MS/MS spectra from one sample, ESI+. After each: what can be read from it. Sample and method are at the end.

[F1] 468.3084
[468.3067, 100][C22H47NO7P+ (precursor)] [451.3372, 9] [451.2590, 1]
[450.2956, 5][C22H45NO6P+ (H2O lost)] [433.3236, 5] [415.3194, 1]
[405.3266, 1] [397.3057, 1] [387.3129, 2]
[305.2348, 1] [285.2441, 1] [283.1775, 6]
[258.1081, 1] [195.1239, 1] [184.0719, 33][C5H15NO4P+]
[133.0843, 1] [125.0008, 1] [104.1074, 2][C5H14NO+]
[89.0603, 1] [86.0969, 1]
[M+H]+ of LPC 14:0, C22H46NO7P (rule-based lipid annotation). Observed at 55 s.

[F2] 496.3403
[496.3397, 100][C24H51NO7P+ (precursor)] [494.7600, 1] [478.3304, 16][C24H49NO6P+ (H2O lost)]
[419.2598, 1] [313.2733, 2][C19H37O3+] [258.1093, 1]
[184.0726, 32][C5H15NO4P+] [166.0617, 1] [124.9988, 2][C2H6O4P+]
[104.1075, 7][C5H14NO+] [86.0968, 1]
lysophosphatidylcholine; LPC 16:0; C24H50NO7P; [M+H]+. The spectrum gives chain length, not branching or attachment site. Observed at 99 s.

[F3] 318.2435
[318.2414, 100][C20H32NO2+ (precursor)] [301.2170, 71][C20H29O2+ (NH3 lost)] [301.1718, 2]
[300.2308, 45][C20H30NO+ (H2O lost)] [283.1589, 3] [277.2128, 3]
[269.2535, 2] [269.2121, 3] [232.1706, 2]
[219.1718, 2] [177.0979, 1] [173.0881, 1]
[161.0946, 2] [159.1188, 1] [149.1321, 2]
[135.1191, 2] [133.1005, 1] [131.0865, 1]
[123.1157, 2] [121.1011, 3] [119.0835, 2]
[117.0697, 2] [109.1001, 2] [105.0680, 1]
[95.0868, 2] [93.0709, 2] [81.0740, 1]
[69.0707, 2]
The ion is C20H32NO2+. (p = 0.99). Observed at 104 s.

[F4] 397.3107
[397.3091, 100][C27H41O2+ (precursor)] [379.2987, 35][C27H39O+ (H2O lost)] [369.3238, 2]
[369.3035, 1] [361.2943, 2] [351.3015, 9]
[351.2691, 16][C25H35O+ (C2H6O lost)] [341.2897, 1] [339.2748, 1]
[337.2508, 3][C24H33O+ (C3H8O lost)] [313.2541, 2][C22H33O+ (C5H8O lost)] [296.1980, 1]
[285.1812, 1] [267.1768, 1] [253.1560, 1]
[249.1662, 1] [243.1370, 1] [225.1625, 1][C17H21+]
[225.1217, 1] [211.1482, 2][C16H19+] [199.1103, 2][C14H15O+]
[191.1059, 4][C12H15O2+] [183.1176, 2][C14H15+] [173.0943, 5]
[171.0827, 1] [169.1002, 1][C13H13+] [145.1013, 2][C11H13+]
[143.0870, 1]
The ion is C27H41O2+. (p = 0.95). Observed at 145 s.

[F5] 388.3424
[388.3398, 19][C22H46NO4+ (precursor)] [371.3155, 100][C22H43O4+ (NH3 lost)] [371.2307, 1]
[259.1899, 27][C14H27O4+] [241.1794, 20] [147.0650, 18][C6H11O4+]
[129.0546, 68][C6H9O3+] [111.0444, 23][C6H7O2+] [101.0605, 11][C5H9O2+]
[83.0509, 3] [71.0874, 5] [57.0730, 3]
[55.0573, 2]
The ion is C22H46NO4+. Likely class: Fatty Acyls. (p = 1.00). Observed at 201 s.

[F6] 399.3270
[399.3255, 100][C27H43O2+ (precursor)] [382.3751, 1] [381.3154, 17][C27H41O+ (H2O lost)]
[371.3268, 3] [363.3058, 3][C27H39+ (2 H2O lost)] [353.3245, 2]
[339.3011, 1] [338.9654, 2] [299.1619, 3]
[287.2004, 1][C19H27O2+] [269.1876, 2] [255.1738, 1][C18H23O+]
[247.2399, 1] [199.0732, 2] [185.1309, 1]
[175.0150, 1] [173.0954, 2][C12H13O+] [171.1161, 1][C13H15+]
[159.1140, 1] [147.0797, 1][C10H11O+] [145.1003, 1][C11H13+]
[135.1174, 1][C10H15+] [133.1028, 1] [123.1170, 1][C9H15+]
[95.0856, 1][C7H11+] [88.1122, 1] [81.0713, 1]
[59.0628, 1]
The ion is C27H43O2+. Likely class: Steroids and steroid derivatives. (p = 0.93). Observed at 253 s.
Chance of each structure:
Calcitriol, C=C1C(=CC=C2CCCC3(C)C2CCC3C(C)CCCC(C)(C)O)CC(O)CC1O as [M+H-H2O]+ 26%
9,10-seco-5,7,10(19),22-cholestatetraene-1,3-diol, C=C1C(=CC=C2CCCC3(C)C2CCC3C(C)C=CCC(C)C)CC(O)CC1O as [M+H]+ 12%
C=C1C(=CC=C2C=CCC3(C)C2CCC3C(C)CCCC(C)(C)O)CCCC1O as [M+H]+ 12%
Secalciferol, C=C1CCC(O)CC1=CC=C1CCCC2(C)C1CCC2C(C)CCC(O)C(C)(C)O as [M+H-H2O]+ 11%
Tacalcitol, C=C1C(=CC=C2CCCC3(C)C2CCC3C(C)CCC(O)C(C)C)CC(O)CC1O as [M+H-H2O]+ 5%
other 34%

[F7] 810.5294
[793.5017, 45][C44H74O10P+ (NH3 lost)] [792.5765, 31] [775.4937, 14][C44H72O9P+ (H2O + NH3 lost)]
[774.5275, 1] [757.4712, 1] [669.5441, 2]
[669.4926, 1] [651.5485, 1] [651.5209, 2]
[625.5163, 4] [621.4817, 3] [403.2820, 1]
[389.3071, 1] [387.2892, 7][C25H39O3+] [385.2740, 83][C25H37O3+]
[361.2708, 1] [337.2748, 2] [335.2559, 1]
[311.2582, 100][C19H35O3+] [309.2411, 5][C19H33O3+] [184.0726, 15][C5H15NO4P+]
C44H77NO10P+; most likely C44H73O10P as [M+NH4]+. No structure assigned. Likely class: Glycerophospholipids. (p = 0.96). Observed at 274 s.

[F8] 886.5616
[886.5576, 82][C50H81NO10P+ (precursor)] [869.5341, 43][C50H78O10P+ (NH3 lost)] [851.5195, 16][C50H76O9P+ (H2O + NH3 lost)]
[833.5159, 4] [828.6128, 5] [697.5185, 11]
[626.5266, 2] [387.2889, 100][C25H39O3+] [385.2730, 97]
C50H81NO10P+; most likely C50H77O10P as [M+NH4]+. No structure assigned. Likely class: Glycerophospholipids. (p = 0.98). Observed at 302 s.

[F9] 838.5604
[838.5596, 25][C46H81NO10P+ (precursor)] [821.5327, 30][C46H78O10P+ (NH3 lost)] [803.5231, 13][C46H76O9P+ (H2O + NH3 lost)]
[785.5091, 2] [780.5473, 1] [649.5187, 6]
[385.2731, 87] [339.2886, 100][C21H39O3+] [337.2728, 1]
Ion formula probably C46H81NO10P+. Observed at 310 s.

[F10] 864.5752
[864.5754, 100][C48H83NO10P+ (precursor)] [861.7884, 1] [847.5446, 43][C48H80O10P+ (NH3 lost)]
[846.6125, 1] [846.5842, 2] [829.5346, 12][C48H78O9P+ (H2O + NH3 lost)]
[811.5239, 1] [806.6057, 2] [806.5620, 6]
[805.5008, 5][C45H74O10P+ (C3H9N lost)] [804.5571, 4][C46H79NO8P+ (C2H4O2 lost)] [723.5215, 1]
[681.5090, 1] [675.5369, 6] [587.4988, 2]
[389.3054, 23][C25H41O3+] [388.2858, 1] [387.2896, 69][C25H39O3+]
[386.2770, 1] [385.2734, 1] [365.2962, 1]
[364.2875, 2] [363.2895, 67][C23H39O3+] [362.2799, 1]
[361.2756, 16] [337.2727, 1] [269.2275, 1]
[184.0738, 3]
The ion is C48H83NO10P+. Likely class: Glycerophospholipids. (p = 0.97). Observed at 310 s.

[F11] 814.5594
[814.5708, 68] [797.5323, 38][C44H78O10P+ (NH3 lost)] [796.5931, 3]
[779.5211, 16][C44H76O9P+ (H2O + NH3 lost)] [761.5174, 4] [756.5515, 3]
[625.5186, 5] [387.2892, 3] [363.2943, 1]
[361.2736, 58][C23H37O3+] [341.3050, 2] [339.2898, 100][C21H39O3+]
[337.2763, 2] [313.2702, 2] [269.2273, 1]
[184.0722, 4][C5H15NO4P+]
C44H81NO10P+; most likely C44H77O10P as [M+NH4]+. No structure assigned. Likely class: Glycerophospholipids. (p = 0.99). Observed at 320 s.

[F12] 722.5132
[720.2571, 2] [704.4980, 3] [581.4896, 19]
[484.2809, 5][C25H43NO6P+] [387.2889, 4] [362.2451, 30]
[361.2747, 46][C23H37O3+] [264.2679, 2] [203.1795, 2]
[186.0771, 14] [185.0758, 35] [184.0729, 100][C5H15NO4P+]
[124.9993, 3]
The ion is C41H73NO7P+. Likely class: Glycerophospholipids. (p = 0.99). Observed at 366 s.

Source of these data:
Organism or sample type: Mus musculus
Run details: genotype: wild type; material: macrophages; method: QTOF positive mode
Data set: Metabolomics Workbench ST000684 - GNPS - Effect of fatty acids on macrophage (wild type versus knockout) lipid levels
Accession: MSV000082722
